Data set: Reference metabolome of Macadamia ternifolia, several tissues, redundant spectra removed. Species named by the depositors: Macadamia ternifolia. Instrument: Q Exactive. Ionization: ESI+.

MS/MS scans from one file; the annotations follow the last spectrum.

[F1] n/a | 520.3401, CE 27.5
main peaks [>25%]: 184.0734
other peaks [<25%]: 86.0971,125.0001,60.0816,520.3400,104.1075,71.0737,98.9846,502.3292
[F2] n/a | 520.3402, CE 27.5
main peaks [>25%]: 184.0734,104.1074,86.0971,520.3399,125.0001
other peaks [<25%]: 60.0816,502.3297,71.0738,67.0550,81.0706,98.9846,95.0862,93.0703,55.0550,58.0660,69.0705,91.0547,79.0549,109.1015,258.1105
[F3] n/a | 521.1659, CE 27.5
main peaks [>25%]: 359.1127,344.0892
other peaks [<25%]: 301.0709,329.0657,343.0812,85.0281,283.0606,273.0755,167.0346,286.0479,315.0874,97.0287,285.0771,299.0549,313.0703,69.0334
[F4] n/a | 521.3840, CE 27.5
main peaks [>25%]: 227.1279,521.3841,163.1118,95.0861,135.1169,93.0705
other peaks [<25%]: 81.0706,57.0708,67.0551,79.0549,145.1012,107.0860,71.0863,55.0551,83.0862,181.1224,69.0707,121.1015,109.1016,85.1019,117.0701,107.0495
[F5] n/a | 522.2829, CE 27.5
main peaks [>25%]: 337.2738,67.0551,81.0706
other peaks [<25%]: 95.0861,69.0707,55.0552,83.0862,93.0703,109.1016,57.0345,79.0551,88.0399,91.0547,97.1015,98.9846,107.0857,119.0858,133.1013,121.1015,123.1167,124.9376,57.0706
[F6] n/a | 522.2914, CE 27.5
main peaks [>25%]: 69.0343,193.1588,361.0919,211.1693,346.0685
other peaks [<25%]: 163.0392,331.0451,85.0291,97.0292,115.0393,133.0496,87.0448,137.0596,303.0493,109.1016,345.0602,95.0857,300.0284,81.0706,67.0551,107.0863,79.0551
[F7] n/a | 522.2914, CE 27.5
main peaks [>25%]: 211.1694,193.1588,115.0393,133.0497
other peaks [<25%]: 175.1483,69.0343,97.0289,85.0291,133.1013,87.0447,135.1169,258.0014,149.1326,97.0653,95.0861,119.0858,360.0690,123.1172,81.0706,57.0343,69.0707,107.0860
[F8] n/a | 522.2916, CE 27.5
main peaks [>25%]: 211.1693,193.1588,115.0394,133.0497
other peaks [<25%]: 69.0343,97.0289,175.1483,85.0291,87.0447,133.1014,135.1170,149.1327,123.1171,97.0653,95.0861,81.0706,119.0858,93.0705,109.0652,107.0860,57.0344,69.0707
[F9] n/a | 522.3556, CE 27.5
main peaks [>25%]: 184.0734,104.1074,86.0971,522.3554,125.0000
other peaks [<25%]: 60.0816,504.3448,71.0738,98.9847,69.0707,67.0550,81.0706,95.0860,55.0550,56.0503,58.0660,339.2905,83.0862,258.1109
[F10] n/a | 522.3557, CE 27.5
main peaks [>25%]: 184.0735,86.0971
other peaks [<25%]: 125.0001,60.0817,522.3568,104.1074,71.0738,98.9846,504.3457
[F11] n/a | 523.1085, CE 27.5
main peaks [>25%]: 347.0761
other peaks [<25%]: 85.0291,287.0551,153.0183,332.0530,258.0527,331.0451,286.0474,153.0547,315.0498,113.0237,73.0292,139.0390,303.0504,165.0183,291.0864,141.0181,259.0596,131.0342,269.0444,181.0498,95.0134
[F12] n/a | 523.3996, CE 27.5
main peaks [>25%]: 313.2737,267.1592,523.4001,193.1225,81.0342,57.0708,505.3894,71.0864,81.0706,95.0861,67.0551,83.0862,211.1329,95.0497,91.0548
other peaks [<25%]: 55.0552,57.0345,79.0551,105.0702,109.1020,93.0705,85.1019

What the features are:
F1 (520.3401): lysophosphatidylcholine; LPC 18:2; C26H50NO7P; [M+H]+. Double-bond position and branching are not determined.
Peaks:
  60.0816: C3H10N+
  86.0971: C5H12N+
  125.0001: C2H6O4P+
  184.0734: C5H15NO4P+
  520.3400: precursor
F2 (520.3402): Level 3: LPC 18:2 | C26H50NO7P | [M+H]+. The chain is known only by its carbons and double bonds.
Peaks:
  60.0816: C3H10N+
  86.0971: C5H12N+
  104.1074: C5H14NO+
  125.0001: C2H6O4P+
  184.0734: C5H15NO4P+
  502.3297: C26H49NO6P+ (H2O lost)
  520.3399: precursor
F3 (521.1659): Ion formula C25H29O12+; adduct and structure open.
Peaks:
  301.0709: C16H13O6+
  329.0657: C17H13O7+
  343.0812: C18H15O7+
  344.0892: C18H16O7+•
  359.1127: C19H19O7+
F4 (521.3840): Ion formula probably C31H53O6+.
Peaks:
  55.0551: C4H7+
  57.0708: C4H9+
  67.0551: C5H7+
  69.0707: C5H9+
  71.0863: C5H11+
  79.0549: C6H7+
  81.0706: C6H9+
  83.0862: C6H11+
  85.1019: C6H13+
  93.0705: C7H9+
  95.0861: C7H11+
  107.0495: C7H7O+
  107.0860: C8H11+
  109.1016: C8H13+
  117.0701: C9H9+
  121.1015: C9H13+
  135.1169: C10H15+
  145.1012: C11H13+
  163.1118: C11H15O+
  181.1224: C11H17O2+
  227.1279: C12H19O4+
  521.3841: precursor
F5 (522.2829): Ion formula C24H45NO9P+; adduct and structure open.
Peaks:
  55.0552: C4H7+
  57.0345: C3H5O+
  67.0551: C5H7+
  69.0707: C5H9+
  79.0551: C6H7+
  81.0706: C6H9+
  83.0862: C6H11+
  88.0399: C3H6NO2+
  91.0547: C7H7+
  93.0703: C7H9+
  95.0861: C7H11+
  97.1015: C7H13+
  109.1016: C8H13+
  337.2738: C21H37O3+
F6 (522.2914): C24H44NO11+; most likely C24H40O11 as [M+NH4]+. No structure assigned. (p = 0.98).
Peaks:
  69.0343: C4H5O+
  85.0291: C4H5O2+
  87.0448: C4H7O2+
  97.0292: C5H5O2+
  115.0393: C5H7O3+
  133.0496: C5H9O4+
  137.0596: C8H9O2+
  163.0392: C9H7O3+
  193.1588: C13H21O+
  211.1693: C13H23O2+
F7 (522.2914): Ion formula C24H44NO11+; adduct and structure open.
Peaks:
  57.0343: C3H5O+
  69.0343: C4H5O+
  69.0707: C5H9+
  81.0706: C6H9+
  85.0291: C4H5O2+
  87.0447: C4H7O2+
  95.0861: C7H11+
  97.0289: C5H5O2+
  97.0653: C6H9O+
  107.0860: C8H11+
  115.0393: C5H7O3+
  119.0858: C9H11+
  123.1172: C9H15+
  133.0497: C5H9O4+
  133.1013: C10H13+
  135.1169: C10H15+
  149.1326: C11H17+
  175.1483: C13H19+
  193.1588: C13H21O+
  211.1694: C13H23O2+
  258.0014: C9H6O9+•
F8 (522.2916): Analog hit: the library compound | CC1CCC2(O1)C(C)(C)CC(OC1OC(COC3OCC(O)(CO)C3O)C(O)C(O)C1O)CC2(C)O | [M+NH4]+ | delta -18.0106 | -H2O. That gives C24H44NO11+. The link is tentative.
Peaks:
  57.0344: C3H5O+
  69.0343: C4H5O+
  69.0707: C5H9+
  81.0706: C6H9+
  85.0291: C4H5O2+
  87.0447: C4H7O2+
  93.0705: C7H9+
  95.0861: C7H11+
  97.0289: C5H5O2+
  107.0860: C8H11+
  115.0394: C5H7O3+
  119.0858: C9H11+
  123.1171: C9H15+
  133.0497: C5H9O4+
  133.1014: C10H13+
  135.1170: C10H15+
  175.1483: C13H19+
  193.1588: C13H21O+
  211.1693: C13H23O2+
F9 (522.3556): Lipid: LPC 18:1 (C26H52NO7P, [M+H]+).
Peaks:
  60.0816: C3H10N+
  86.0971: C5H12N+
  104.1074: C5H14NO+
  125.0000: C2H6O4P+
  184.0734: C5H15NO4P+
  504.3448: C26H51NO6P+ (H2O lost)
  522.3554: precursor
F10 (522.3557): lysophosphatidylcholine; LPC 18:1; C26H52NO7P; [M+H]+. The chain is known only by its carbons and double bonds.
Peaks:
  60.0817: C3H10N+
  86.0971: C5H12N+
  125.0001: C2H6O4P+
  184.0735: C5H15NO4P+
  522.3568: precursor
F11 (523.1085): Level 3: related to the [M+H]+ ion of 6-[5,7-dihydroxy-2-(4-hydroxy-3-methoxyphenyl)-4-oxochromen-3-yl]oxy-3,4,5-trihydroxyoxane-2-carboxylic acid, COc1cc(-c2oc3cc(O)cc(O)c3c(=O)c2OC2OC(C(=O)O)C(O)C(O)C2O)ccc1O, with +CH2O (+30.0106 Da). That gives C23H22O14 ([M+H]+). Treat the relationship as a lead only.
Peaks:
  85.0291: C4H5O2+
  113.0237: C5H5O3+
  131.0342: C5H7O4+
  141.0181: C6H5O4+
  153.0183: C7H5O4+
  181.0498: C9H9O4+
  287.0551: C15H11O6+
  303.0504: C15H11O7+
  315.0498: C16H11O7+
  347.0761: C17H15O8+
F12 (523.3996): C31H55O6+; most likely C31H54O6 as [M+H]+. No structure assigned. (p = 0.82).
Peaks:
  55.0552: C4H7+
  57.0345: C3H5O+
  57.0708: C4H9+
  67.0551: C5H7+
  71.0864: C5H11+
  79.0551: C6H7+
  81.0342: C5H5O+
  81.0706: C6H9+
  83.0862: C6H11+
  85.1019: C6H13+
  91.0548: C7H7+
  93.0705: C7H9+
  95.0497: C6H7O+
  95.0861: C7H11+
  105.0702: C8H9+
  109.1020: C8H13+
  193.1225: C12H17O2+
  211.1329: C12H19O3+
  267.1592: C15H23O4+
  313.2737: C19H37O3+
  505.3894: C31H53O5+ (H2O lost)
  523.4001: precursor
